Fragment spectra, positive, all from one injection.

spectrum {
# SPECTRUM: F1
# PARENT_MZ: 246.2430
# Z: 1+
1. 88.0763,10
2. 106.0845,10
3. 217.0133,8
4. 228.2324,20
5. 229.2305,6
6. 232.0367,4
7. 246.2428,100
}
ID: The ion is C14H32NO2+. Retention 5.0 min.

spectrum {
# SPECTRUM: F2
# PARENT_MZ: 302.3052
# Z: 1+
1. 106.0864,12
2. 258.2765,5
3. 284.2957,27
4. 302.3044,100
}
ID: The ion is C18H40NO2+. Retention 6.4 min.

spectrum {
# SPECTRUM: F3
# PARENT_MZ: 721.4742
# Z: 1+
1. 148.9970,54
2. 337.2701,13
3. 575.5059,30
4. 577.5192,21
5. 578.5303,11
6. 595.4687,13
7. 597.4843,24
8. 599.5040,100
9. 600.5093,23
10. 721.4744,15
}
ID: Peaks explained: 599.5040 C37H68NaO4+, 597.4843 C37H66NaO4+, 337.2701 C19H38NaO3+. [M+Na]+ of C39H71O8P: CCC=CCC=CCC=CCCCCCCCC(=O)OC(COC(=O)CCCCCCCCCCCCCCC)COP(=O)(O)OCC, or an isomer much like it. Class: Glycerophospholipids. Retention 9.1 min.
Chance of each structure for C39H71O8P [M+Na]+: 43% CCC=CCC=CCC=CCCCCCCCC(=O)OC(COC(=O)CCCCCCCCCCCCCCC)COP(=O)(O)OCC; 4% CCCC=CCC=CCCCCCCCC(=O)OC(COC(=O)CCCCCCCC=CCCCCCCCC)COP(=O)(O)OCC; 3% CCC=CCC=CCC=CCCCCCCCCCC(=O)OC(COC(=O)CCCCCCCCCCCCC)COP(=O)(O)OCC; 50% none of these

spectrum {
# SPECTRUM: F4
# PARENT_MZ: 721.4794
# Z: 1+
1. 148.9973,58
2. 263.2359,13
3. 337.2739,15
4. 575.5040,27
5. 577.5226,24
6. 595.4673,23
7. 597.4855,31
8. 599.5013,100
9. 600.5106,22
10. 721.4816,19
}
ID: Fragment formulas: 599.5013 C37H68NaO4+, 597.4855 C37H66NaO4+, 577.5226 C37H69O4+, 337.2739 C21H37O3+. [M+Na]+ of C39H71O8P: CCC=CCC=CCC=CCCCCCCCC(=O)OC(COC(=O)CCCCCCCCCCCCCCC)COP(=O)(O)OCC, or an isomer much like it. Class: Glycerophospholipids. Retention 9.3 min.
Chance of each structure for C39H71O8P [M+Na]+: 43% CCC=CCC=CCC=CCCCCCCCC(=O)OC(COC(=O)CCCCCCCCCCCCCCC)COP(=O)(O)OCC; 4% CCCC=CCC=CCCCCCCCC(=O)OC(COC(=O)CCCCCCCC=CCCCCCCCC)COP(=O)(O)OCC; 3% CCC=CCC=CCC=CCCCCCCCCCC(=O)OC(COC(=O)CCCCCCCCCCCCC)COP(=O)(O)OCC; 50% none of these

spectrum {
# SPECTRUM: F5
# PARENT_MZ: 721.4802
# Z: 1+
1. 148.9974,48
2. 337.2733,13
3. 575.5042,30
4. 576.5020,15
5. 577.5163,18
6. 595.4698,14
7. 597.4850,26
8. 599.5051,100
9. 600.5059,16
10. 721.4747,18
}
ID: [M+Na]+ of C39H71O8P: CCC=CCC=CCC=CCCCCCCCC(=O)OC(COC(=O)CCCCCCCCCCCCCCC)COP(=O)(O)OCC, or an isomer much like it. Class: Glycerophospholipids. Retention 9.4 min.
Chance of each structure for C39H71O8P [M+Na]+: 43% CCC=CCC=CCC=CCCCCCCCC(=O)OC(COC(=O)CCCCCCCCCCCCCCC)COP(=O)(O)OCC; 4% CCCC=CCC=CCCCCCCCC(=O)OC(COC(=O)CCCCCCCC=CCCCCCCCC)COP(=O)(O)OCC; 3% CCC=CCC=CCC=CCCCCCCCCCC(=O)OC(COC(=O)CCCCCCCCCCCCC)COP(=O)(O)OCC; 50% none of these

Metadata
MS platform: maXis
Run type: blank
Method: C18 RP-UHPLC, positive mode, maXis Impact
Project: GFOP - Food - Plate20 fruit/veg
Keywords: Global FoodOmics, GFOP, food, fruit, vegetable, metabolome
